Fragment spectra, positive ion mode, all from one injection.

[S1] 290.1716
55.055; I=11 <C4H7+> | 56.050; I=16 <C3H6N+> | 60.045; I=54 <C2H6NO+> | 67.055; I=17 <C5H7+> | 69.070; I=17 <C5H9+> | 70.066; I=84 <C4H8N+> | 72.081; I=43 <C4H10N+> | 74.060; I=11 <C3H8NO+> | 81.070; I=18 <C6H9+> | 83.061; I=13 <C4H7N2+> | 84.045; I=42 <C4H6NO+> | 84.081; I=100 <C5H10N+> | 85.029; I=13 <C4H5O2+> | 86.097; I=92 <C5H12N+> | 91.055; I=14 <C7H7+> | 93.070; I=12 <C7H9+> | 95.086; I=21 <C7H11+> | 102.055; I=12 <C4H8NO2+> | 105.070; I=21 <C8H9+> | 110.071; I=28 <C5H8N3+> | 120.081; I=17 <C8H10N+> | 129.102; I=31 <C6H13N2O+> | 130.086; I=14 <C6H12NO2+> | 131.081; I=46 <C5H11N2O2+> | 132.102; I=25 <C6H14NO2+> | 159.076; I=36 <C6H11N2O3+> | 175.119; I=12 | 219.134; I=14 <C9H19N2O4+ (loss of C3H5NO)>
ID: Ion C12H24N3O5+, likely [M+H]+ of C12H23N3O5; structure open. (p = 0.91). RT 1.5 min.

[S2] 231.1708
55.055; I=9 <C4H7+> | 56.966; I=2 | 60.081; I=7 | 67.055; I=3 | 69.070; I=4 | 70.066; I=11 <C4H8N+> | 72.081; I=100 <C4H10N+> | 73.085; I=4 | 74.061; I=2 <C3H8NO+> | 84.045; I=2 | 84.081; I=8 <C5H10N+> | 84.960; I=2 | 85.029; I=71 | 86.097; I=31 <C5H12N+> | 87.100; I=3 | 91.055; I=3 | 95.086; I=2 | 116.071; I=6 <C5H10NO2+> | 128.951; I=3 | 129.102; I=4 <C6H13N2O+> | 132.102; I=6 <C6H14NO2+ (loss of C5H9NO)> | 173.081; I=7 | 185.165; I=3 <C10H21N2O+ (loss of CH2O2)> | 231.171; I=8 <C11H23N2O3+ (precursor)>
ID: [M+H]+ of C11H22N2O3. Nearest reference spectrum ValylIsoleucine, CCC(C)C(NC(=O)C(N)C(C)C)C(=O)O; the fit is partial, so an isomer is as likely. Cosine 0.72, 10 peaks. RT 1.5 min.

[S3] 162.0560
56.050; I=1 | 60.081; I=2 | 79.055; I=1 <C6H7+ (loss of C3HNO2)> | 80.946; I=1 | 84.045; I=3 | 84.081; I=1 | 84.960; I=1 | 85.029; I=1 <C4H5O2+ (loss of C5H3N)> | 89.039; I=1 <C7H5+ (loss of C2H3NO2)> | 91.055; I=2 <C7H7+ (loss of C2HNO2)> | 102.092; I=1 | 103.039; I=2 | 105.034; I=1 <C7H5O+ (loss of C2H3NO)> | 105.070; I=1 | 106.066; I=1 <C7H8N+ (loss of C2O2)> | 107.050; I=1 <C7H7O+ (loss of C2HNO)> | 116.050; I=15 <C8H6N+ (loss of CH2O2)> | 116.071; I=1 | 117.052; I=1 | 118.065; I=1 <C8H8N+ (loss of CO2)> | 119.086; I=1 | 120.045; I=1 <C7H6NO+ (loss of C2H2O)> | 134.060; I=13 <C8H8NO+ (loss of CO)> | 135.064; I=1 | 139.982; I=2 | 144.044; I=15 <C9H6NO+ (loss of H2O)> | 145.048; I=2 | 162.055; I=100 <C9H8NO2+ (precursor)>
ID: Ion C9H8NO2+, likely [M+H]+ of C9H7NO2; structure open. (p = 0.91). RT 2.1 min.

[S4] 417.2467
60.045; I=8 <C2H6NO+> | 60.056; I=8 | 69.071; I=7 <C5H9+> | 70.019; I=4 | 70.066; I=35 <C4H8N+> | 72.081; I=9 <C4H10N+> | 74.061; I=4 | 84.045; I=13 <C4H6NO+> | 84.081; I=17 <C5H10N+> | 86.097; I=100 <C5H12N+> | 87.100; I=6 | 102.055; I=4 | 110.071; I=3 | 112.087; I=5 <C5H10N3+> | 115.087; I=4 <C5H11N2O+> | 116.071; I=13 <C5H10NO2+> | 129.102; I=6 <C6H13N2O+> | 130.050; I=13 <C5H8NO3+> | 130.098; I=3 | 149.006; I=4 | 156.113; I=6 <C7H14N3O+> | 158.092; I=10 <C6H12N3O2+> | 175.119; I=18 <C6H15N4O2+> | 184.043; I=4 | 270.043; I=5 | 271.176; I=4 | 287.070; I=3 | 417.245; I=84 <C17H33N6O6+ (precursor)>
ID: Ion C17H33N6O6+, likely [M+H]+ of C17H32N6O6; structure open. Class: Polypeptides. (p = 0.97). RT 1.3 min.

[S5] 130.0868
56.050; I=4 | 57.045; I=2 | 69.070; I=3 | 82.066; I=6 <C5H8N+ (loss of CH4O2)> | 84.045; I=100 <C4H6NO+ (loss of C2H6O)> | 84.081; I=11 <C5H10N+ (loss of CH2O2)> | 85.048; I=4 | 86.097; I=48 <C5H12N+ (loss of CO2)> | 89.940; I=2 | 90.055; I=5 <C3H8NO2+ (loss of C3H4)> | 97.008; I=3 | 128.071; I=3 | 130.086; I=3 <C6H12NO2+ (precursor)>
ID: Ion formula C6H12NO2+; adduct and structure open. (p = 0.99). RT 1.9 min.

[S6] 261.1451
56.050; I=4 <C3H6N+> | 67.055; I=2 | 69.070; I=5 | 70.066; I=25 | 72.081; I=6 | 81.070; I=3 | 84.045; I=50 <C4H6NO+> | 84.081; I=17 | 85.048; I=2 | 86.061; I=2 <C4H8NO+> | 86.097; I=100 <C5H12N+> | 87.100; I=5 | 93.070; I=2 | 95.086; I=3 | 102.055; I=3 <C4H8NO2+> | 105.070; I=3 | 110.071; I=5 | 120.081; I=5 | 129.102; I=6 | 130.050; I=10 <C5H8NO3+> | 132.102; I=49 <C6H14NO2+> | 133.106; I=2 | 142.050; I=4 <C6H8NO3+> | 198.112; I=10 <C10H16NO3+ (loss of CH5NO2)> | 244.117; I=9 | 261.145; I=19 <C11H21N2O5+ (precursor)>
ID: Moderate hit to gamma-Glutamylleucine, CC(C)CC(NC(=O)CCC(N)C(=O)O)C(=O)O; C11H20N2O5 as [M+H]+. The formula is firmer than the structure. Class: Organic acids and derivatives / Carboxylic acids and derivatives. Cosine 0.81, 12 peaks. RT 2.0 min.

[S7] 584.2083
70.066; I=21 <C4H8N+> | 71.061; I=8 <C3H7N2+> | 77.006; I=9 <C2H5OS+> | 84.045; I=11 <C4H6NO+> | 84.081; I=9 <C5H10N+> | 85.040; I=6 <C3H5N2O+> | 102.038; I=5 <C4H8NS+> | 118.032; I=26 <C4H8NOS+> | 130.032; I=9 <C5H8NOS+> | 130.050; I=9 <C5H8NO3+> | 131.045; I=12 <C4H7N2O3+> | 142.086; I=5 <C7H12NO2+> | 147.059; I=55 <C5H11N2OS+> | 149.074; I=25 <C5H13N2OS+> | 155.081; I=6 <C7H11N2O2+> | 177.033; I=25 <C5H9N2O3S+> | 181.046; I=6 | 185.038; I=13 <C7H9N2O2S+> | 231.043; I=34 | 288.064; I=6 | 325.099; I=100 | 326.102; I=12 | 436.131; I=8 | 437.152; I=8 | 454.142; I=30 | 455.146; I=7 | 566.196; I=6 <C21H36N5O9S2+ (loss of H2O)> | 584.204; I=6 <C21H38N5O10S2+ (precursor)>
ID: Ion C21H38N5O10S2+, likely [M+H]+ of C21H37N5O10S2; structure open. (p = 0.95). RT 2.1 min.
Candidates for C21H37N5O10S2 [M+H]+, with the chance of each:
- CC(C)(CO)C(O)C(=O)NCCC(=O)NCCSSCC(NC(=O)CCC(N)C(=O)O)C(=O)NCC(=O)O (in silico), p=23%
- none of these, p=77%

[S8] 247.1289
55.055; I=23 <C4H7+> | 56.965; I=13 | 67.055; I=39 <C5H7+> | 69.070; I=19 <C5H9+> | 70.066; I=72 <C4H8N+> | 72.081; I=37 <C4H10N+> | 74.061; I=13 <C3H8NO+> | 79.055; I=24 <C6H7+> | 81.070; I=46 <C6H9+> | 84.045; I=34 <C4H6NO+> | 84.081; I=77 <C5H10N+> | 85.029; I=31 <C4H5O2+> | 86.097; I=100 <C5H12N+> | 88.076; I=23 <C4H10NO+> | 91.055; I=26 <C7H7+> | 93.070; I=38 <C7H9+> | 95.086; I=42 <C7H11+> | 105.070; I=17 <C8H9+> | 107.086; I=25 <C8H11+> | 109.101; I=17 <C8H13+> | 110.072; I=18 | 120.081; I=21 <C8H10N+> | 121.101; I=31 <C9H13+> | 129.102; I=24 <C6H13N2O+> | 132.102; I=31 <C6H14NO2+> | 135.117; I=25 | 201.122; I=16 | 245.226; I=23
ID: Ion C10H19N2O5+, likely [M+H]+ of C10H18N2O5; structure open. Class: Carboxylic acids and derivatives. (p = 0.98). RT 1.2 min.
Candidates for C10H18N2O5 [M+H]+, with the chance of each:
- Asp-Ile, CCC(C)C(NC(=O)C(N)CC(=O)O)C(=O)O, p=9%
- aspartylleucine, CC(C)CC(NC(=O)C(N)CC(=O)O)C(=O)O, p=4%
- none of these, p=87%

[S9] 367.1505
55.055; I=24 <C4H7+> | 60.045; I=22 <C2H6NO+> | 67.055; I=45 <C5H7+> | 69.070; I=42 <C5H9+> | 70.066; I=71 <C4H8N+> | 72.081; I=24 <C4H10N+> | 81.070; I=100 <C6H9+> | 83.086; I=33 <C6H11+> | 84.045; I=27 <C4H6NO+> | 84.081; I=79 <C5H10N+> | 86.097; I=23 <C5H12N+> | 91.055; I=29 <C7H7+> | 93.070; I=42 <C7H9+> | 95.086; I=86 <C7H11+> | 105.070; I=49 <C8H9+> | 107.086; I=42 <C8H11+> | 109.101; I=75 <C8H13+> | 110.071; I=24 | 112.112; I=26 <C7H14N+> | 119.086; I=38 <C9H11+> | 120.081; I=28 <C8H10N+> | 121.101; I=28 <C9H13+> | 123.117; I=26 <C9H15+> | 133.101; I=31 <C10H13+> | 135.117; I=56 <C10H15+> | 147.117; I=95 <C11H15+> | 161.132; I=73 <C12H17+> | 175.148; I=28 <C13H19+>
ID: Formula C17H19NO7 ([M+NH4]+), rings plus double bonds: 9. No structure assigned. RT 1.2 min.

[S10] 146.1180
53.039; I=5 <C4H5+ (loss of C3H11NO2)> | 60.081; I=6 <C3H10N+ (loss of C4H6O2)> | 62.930; I=7 | 69.070; I=12 <C5H9+ (loss of C2H7NO2)> | 71.050; I=18 <C4H7O+ (loss of C3H9NO)> | 72.081; I=28 <C4H10N+ (loss of C3H6O2)> | 81.034; I=6 | 84.045; I=23 <C4H6NO+ (loss of C3H10O)> | 84.081; I=31 <C5H10N+ (loss of C2H6O2)> | 84.960; I=7 | 85.029; I=4 | 86.097; I=100 <C5H12N+ (loss of C2H4O2)> | 87.044; I=13 <C4H7O2+ (loss of C3H9N)> | 87.100; I=6 | 91.055; I=8 | 99.044; I=52 | 100.048; I=5 | 100.076; I=4 <C5H10NO+ (loss of C2H6O)> | 102.055; I=7 <C4H8NO2+ (loss of C3H8)> | 112.112; I=7 | 118.065; I=28 | 121.966; I=16 | 122.019; I=12 | 123.964; I=9 | 127.039; I=9 | 130.050; I=6 | 130.086; I=8 <C6H12NO2+ (loss of CH4)> | 146.117; I=10 <C7H16NO2+ (precursor)>
ID: Ion formula C7H16NO2+; adduct and structure open. Class: Carboxylic acids and derivatives. (p = 0.99). RT 1.3 min.

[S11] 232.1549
60.081; I=8 <C3H10N+> | 69.070; I=3 | 70.066; I=5 <C4H8N+> | 71.049; I=2 | 72.081; I=11 <C4H10N+> | 84.081; I=4 <C5H10N+> | 85.029; I=100 <C4H5O2+> | 86.032; I=4 | 86.097; I=29 <C5H12N+> | 144.102; I=2 | 173.081; I=10 <C8H13O4+ (loss of C3H9N)> | 232.154; I=33 <C11H22NO4+ (precursor)>
ID: Level 3: CAR 4:0 | C11H21NO4 | [M+H]+. The spectrum gives chain length, not branching or attachment site. RT 1.4 min.

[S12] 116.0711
55.055; I=7 <C4H7+ (loss of CH3NO2)> | 56.050; I=2 | 58.066; I=3 | 59.050; I=5 <C3H7O+ (loss of C2H3NO)> | 59.074; I=3 | 68.050; I=3 | 69.070; I=5 | 70.066; I=100 <C4H8N+ (loss of CH2O2)> | 71.069; I=5 | 72.045; I=2 | 72.081; I=46 <C4H10N+ (loss of CO2)> | 74.938; I=2 | 86.072; I=6 | 87.044; I=7 <C4H7O2+ (loss of CH3N)> | 101.060; I=4 | 114.039; I=2 | 114.066; I=58 | 114.092; I=10 | 116.071; I=21 <C5H10NO2+ (precursor)>
ID: Ion C5H10NO2+, likely [M+H]+ of C5H9NO2; structure open. Class: Carboxylic acids and derivatives. (p = 0.96). RT 1.2 min.
Candidates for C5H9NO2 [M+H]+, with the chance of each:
- Proline, O=C(O)C1CCCN1, p=17%
- 2-imino-3-methylbutanoic acid, CC(C)C(=N)C(=O)O, p=4%
- 2-(prop-1-enylamino)acetic acid, CC=CNCC(=O)O, p=3%
- none of these, p=76%

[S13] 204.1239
58.066; I=6 <C3H8N+> | 60.045; I=21 <C2H6NO+> | 60.081; I=15 <C3H10N+> | 67.055; I=4 <C5H7+> | 69.071; I=3 | 70.066; I=9 <C4H8N+> | 72.081; I=13 <C4H10N+> | 84.045; I=8 <C4H6NO+> | 84.081; I=24 <C5H10N+> | 85.029; I=100 <C4H5O2+> | 86.032; I=4 | 86.097; I=22 <C5H12N+> | 91.055; I=6 <C7H7+> | 98.060; I=4 | 105.070; I=3 | 112.112; I=36 <C7H14N+ (loss of C2H4O4)> | 120.081; I=6 <C8H10N+ (loss of CH8O4)> | 126.055; I=6 <C6H8NO2+ (loss of C3H10O2)> | 129.102; I=6 | 129.139; I=28 | 132.102; I=6 <C6H14NO2+ (loss of C3H4O2)> | 138.055; I=6 <C7H8NO2+ (loss of C2H10O2)> | 144.066; I=4 <C6H10NO3+ (loss of C3H8O)> | 145.049; I=9 <C6H9O4+ (loss of C3H9N)> | 146.060; I=6 | 178.050; I=4 | 188.070; I=5 | 204.123; I=28 <C9H18NO4+ (precursor)>
ID: Ion formula C9H18NO4+; adduct and structure open. (p = 1.00). RT 2.0 min.

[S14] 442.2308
60.045; I=5 <C2H6NO+> | 70.066; I=100 <C4H8N+> | 72.081; I=8 <C4H10N+> | 74.060; I=3 | 81.034; I=4 | 84.045; I=10 <C4H6NO+> | 84.081; I=20 <C5H10N+> | 86.097; I=4 <C5H12N+> | 101.071; I=2 | 110.072; I=7 <C5H8N3+> | 115.087; I=3 | 116.071; I=22 <C5H10NO2+> | 129.103; I=10 <C6H13N2O+> | 131.082; I=6 <C5H11N2O2+> | 136.062; I=4 | 141.102; I=16 <C7H13N2O+> | 152.057; I=5 | 169.097; I=17 <C8H13N2O2+> | 187.108; I=5 <C8H15N2O3+> | 256.129; I=5 <C11H18N3O4+> | 284.160; I=22 <C13H22N3O4+> | 285.162; I=2 | 327.165; I=10
ID: Ion C19H32N5O7+, likely [M+H]+ of C19H31N5O7; structure open. Class: Polypeptides. (p = 0.95). RT 1.3 min.

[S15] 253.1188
55.055; I=14 | 57.071; I=9 <C4H9+> | 60.045; I=75 <C2H6NO+> | 67.055; I=13 | 69.070; I=15 <C5H9+> | 70.066; I=38 <C4H8N+> | 72.081; I=18 <C4H10N+> | 81.070; I=17 <C6H9+> | 83.086; I=8 <C6H11+> | 84.045; I=11 <C4H6NO+> | 84.081; I=45 <C5H10N+> | 86.097; I=27 <C5H12N+> | 91.055; I=7 | 93.070; I=11 | 95.086; I=19 <C7H11+> | 104.107; I=7 | 109.101; I=9 | 110.071; I=16 | 120.081; I=100 <C8H10N+> | 121.084; I=9 | 121.101; I=7 | 129.102; I=14 <C6H13N2O+> | 136.062; I=10 | 148.112; I=8 | 156.076; I=9 | 166.086; I=73 <C9H12NO2+ (loss of C3H5NO2)> | 207.113; I=14 <C11H15N2O2+ (loss of CH2O2)> | 253.117; I=22 <C12H17N2O4+ (precursor)>
ID: Tentative: Ser-phe (C12H16N2O4, [M+H]+), c1cccc(CC(NC(=O)C(N)CO)C(=O)O)c1, or a close isomer. (Organic acids and derivatives > Carboxylic acids and derivatives). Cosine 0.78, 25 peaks. RT 1.2 min.

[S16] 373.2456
55.055; I=7 <C4H7+> | 56.050; I=8 <C3H6N+> | 60.045; I=10 <C2H6NO+> | 67.055; I=8 <C5H7+> | 69.070; I=8 <C5H9+> | 70.066; I=70 <C4H8N+> | 72.081; I=27 <C4H10N+> | 81.070; I=11 <C6H9+> | 84.045; I=23 <C4H6NO+> | 84.081; I=70 <C5H10N+> | 86.061; I=5 <C4H8NO+> | 86.097; I=100 <C5H12N+> | 87.056; I=6 <C3H7N2O+> | 87.100; I=6 | 95.086; I=8 <C7H11+> | 102.055; I=11 <C4H8NO2+> | 109.101; I=7 <C8H13+> | 110.071; I=6 <C5H8N3+> | 120.081; I=3 | 127.087; I=11 <C6H11N2O+> | 129.102; I=33 <C6H13N2O+> | 130.086; I=17 <C6H12NO2+> | 147.113; I=20 <C6H15N2O2+> | 148.120; I=6 | 155.081; I=9 <C7H11N2O2+> | 244.093; I=6 <C9H14N3O5+> | 371.359; I=14 | 373.245; I=42 <C17H33N4O5+ (precursor)>
ID: Ion C17H33N4O5+, likely [M+H]+ of C17H32N4O5; structure open. Class: Polypeptides. (p = 0.91). RT 1.7 min.

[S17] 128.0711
53.039; I=3 | 55.019; I=7 <C3H3O+ (loss of C3H7NO)> | 55.055; I=6 <C4H7+ (loss of C2H3NO2)> | 56.050; I=4 | 57.034; I=2 | 57.045; I=15 | 71.050; I=7 <C4H7O+ (loss of C2H3NO)> | 78.998; I=2 | 81.034; I=4 | 81.070; I=2 | 82.066; I=28 <C5H8N+ (loss of CH2O2)> | 83.061; I=4 | 84.045; I=100 <C4H6NO+ (loss of C2H4O)> | 84.081; I=13 <C5H10N+ (loss of CO2)> | 84.960; I=7 | 85.065; I=2 | 97.008; I=3 | 99.045; I=2 | 100.076; I=2 | 109.029; I=3 | 110.024; I=5 | 112.112; I=2 | 128.071; I=15 <C6H10NO2+ (precursor)>
ID: Ion formula C6H10NO2+; adduct and structure open. (p = 1.00). RT 1.9 min.

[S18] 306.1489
55.055; I=17 <C4H7+> | 56.050; I=15 <C3H6N+> | 67.055; I=34 <C5H7+> | 69.071; I=13 <C5H9+> | 70.066; I=41 <C4H8N+> | 72.081; I=96 <C4H10N+> | 79.055; I=17 <C6H7+> | 81.070; I=45 <C6H9+> | 84.045; I=28 <C4H6NO+> | 84.081; I=24 <C5H10N+> | 86.097; I=15 <C5H12N+> | 91.055; I=10 <C7H7+> | 93.070; I=25 <C7H9+> | 95.086; I=36 <C7H11+> | 104.053; I=22 <C4H10NS+> | 105.070; I=10 <C8H9+> | 107.086; I=15 <C8H11+> | 109.101; I=15 <C8H13+> | 110.071; I=10 <C5H8N3+> | 113.060; I=19 <C6H9O2+> | 119.086; I=11 <C9H11+> | 121.101; I=17 <C9H13+> | 129.102; I=100 <C6H13N2O+> | 130.050; I=10 <C5H8NO3+> | 133.032; I=14 <C5H9O2S+> | 133.101; I=8 <C10H13+> | 150.058; I=47 <C5H12NO2S+> | 157.097; I=25 <C7H13N2O2+>
ID: Ion C12H24N3O4S+, likely [M+H]+ of C12H23N3O4S; structure open. (p = 0.96). RT 1.6 min.
Candidates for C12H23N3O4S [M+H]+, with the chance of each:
- Gly-Val-Met, CSCCC(NC(=O)C(NC(=O)CN)C(C)C)C(=O)O, p=18%
- none of these, p=82%

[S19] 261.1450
55.055; I=4 | 56.050; I=4 <C3H6N+> | 67.055; I=5 | 69.070; I=10 | 70.066; I=16 | 72.081; I=7 | 79.055; I=3 | 81.070; I=6 | 84.045; I=55 <C4H6NO+> | 84.081; I=23 | 86.097; I=100 <C5H12N+> | 87.100; I=5 | 91.055; I=4 | 95.086; I=6 | 102.055; I=3 <C4H8NO2+> | 105.070; I=4 | 109.102; I=3 | 110.072; I=4 | 120.081; I=4 | 129.102; I=10 | 130.050; I=12 <C5H8NO3+> | 130.086; I=4 | 132.102; I=47 <C6H14NO2+> | 147.113; I=3 | 170.118; I=4 <C9H16NO2+ (loss of C2H5NO3)> | 198.112; I=11 <C10H16NO3+ (loss of CH5NO2)> | 244.117; I=9 <C11H18NO5+ (loss of NH3)> | 261.145; I=18 <C11H21N2O5+ (precursor)>
ID: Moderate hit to gamma-Glutamylleucine, CC(C)CC(NC(=O)CCC(N)C(=O)O)C(=O)O; C11H20N2O5 as [M+H]+. The formula is firmer than the structure. Class: Organic acids and derivatives > Carboxylic acids and derivatives. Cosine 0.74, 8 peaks. RT 1.4 min.

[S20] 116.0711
55.055; I=8 <C4H7+ (loss of CH3NO2)> | 56.050; I=2 | 58.066; I=4 <C3H8N+ (loss of C2H2O2)> | 59.050; I=5 <C3H7O+ (loss of C2H3NO)> | 59.074; I=4 | 68.050; I=3 | 69.070; I=4 | 70.066; I=100 <C4H8N+ (loss of CH2O2)> | 71.069; I=4 | 72.045; I=3 | 72.081; I=52 <C4H10N+ (loss of CO2)> | 72.938; I=2 | 86.072; I=8 | 87.044; I=5 <C4H7O2+ (loss of CH3N)> | 101.060; I=4 | 114.039; I=2 | 114.066; I=70 | 114.091; I=13 | 116.071; I=21 <C5H10NO2+ (precursor)>
ID: Ion C5H10NO2+, likely [M+H]+ of C5H9NO2; structure open. Class: Carboxylic acids and derivatives. (p = 0.95). RT 1.8 min.
Candidates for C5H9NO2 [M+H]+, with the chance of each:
- Proline, O=C(O)C1CCCN1, p=17%
- 2-imino-3-methylbutanoic acid, CC(C)C(=N)C(=O)O, p=4%
- 2-(prop-1-enylamino)acetic acid, CC=CNCC(=O)O, p=3%
- none of these, p=76%

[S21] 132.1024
69.070; I=5 <C5H9+ (loss of CH5NO2)> | 84.045; I=14 <C4H6NO+ (loss of C2H8O)> | 84.081; I=4 <C5H10N+ (loss of CH4O2)> | 85.048; I=4 | 86.061; I=2 | 86.097; I=100 <C5H12N+ (loss of CH2O2)> | 87.100; I=7 | 89.940; I=3 | 90.055; I=11 <C3H8NO2+ (loss of C3H6)> | 105.070; I=2 | 122.020; I=3 | 132.102; I=3 <C6H14NO2+ (precursor)>
ID: Ion formula C6H14NO2+; adduct and structure open. May be an in-source fragment. (p = 1.00). RT 1.5 min.

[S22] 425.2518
55.055; I=4 | 56.050; I=4 | 60.045; I=15 <C2H6NO+> | 70.066; I=67 <C4H8N+> | 72.081; I=29 <C4H10N+> | 74.061; I=4 | 83.061; I=8 <C4H7N2+> | 84.045; I=23 <C4H6NO+> | 84.081; I=43 <C5H10N+> | 86.097; I=23 <C5H12N+> | 87.056; I=17 <C3H7N2O+> | 95.061; I=9 <C5H7N2+> | 102.055; I=10 <C4H8NO2+> | 110.072; I=100 <C5H8N3+> | 111.075; I=4 | 116.071; I=9 <C5H10NO2+> | 120.081; I=28 <C8H10N+> | 129.102; I=20 <C6H13N2O+> | 130.050; I=4 | 136.076; I=16 <C8H10NO+> | 138.066; I=4 | 164.118; I=32 <C9H14N3+> | 175.107; I=4 | 209.140; I=37 | 223.108; I=12 <C11H15N2O3+> | 237.134; I=48 <C11H17N4O2+> | 332.207; I=4 | 425.250; I=15 <C19H33N6O5+ (precursor)>
ID: Ion C19H33N6O5+, likely [M+H]+ of C19H32N6O5; structure open. Class: Polypeptides. (p = 0.93). RT 1.3 min.
Candidates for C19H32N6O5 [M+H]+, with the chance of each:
- CCC(C)C(NC(=O)C(NC(=O)C(N)Cc1cnc[nH]1)C(C)C)C(=O)NCC(=O)O (in silico), p=12%
- CC(C)CC(NC(=O)C(NC(=O)C(N)Cc1cnc[nH]1)C(C)C)C(=O)NCC(=O)O (in silico), p=7%
- none of these, p=81%

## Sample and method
Acquired on: Q Exactive Plus
Study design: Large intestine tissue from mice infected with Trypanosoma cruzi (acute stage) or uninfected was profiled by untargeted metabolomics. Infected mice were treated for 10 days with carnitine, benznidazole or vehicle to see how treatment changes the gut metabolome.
Sample metadata: method: C8 reverse phase, positive mode ddMS2, Q Exactive Plus; run type: pooled QC
Dataset: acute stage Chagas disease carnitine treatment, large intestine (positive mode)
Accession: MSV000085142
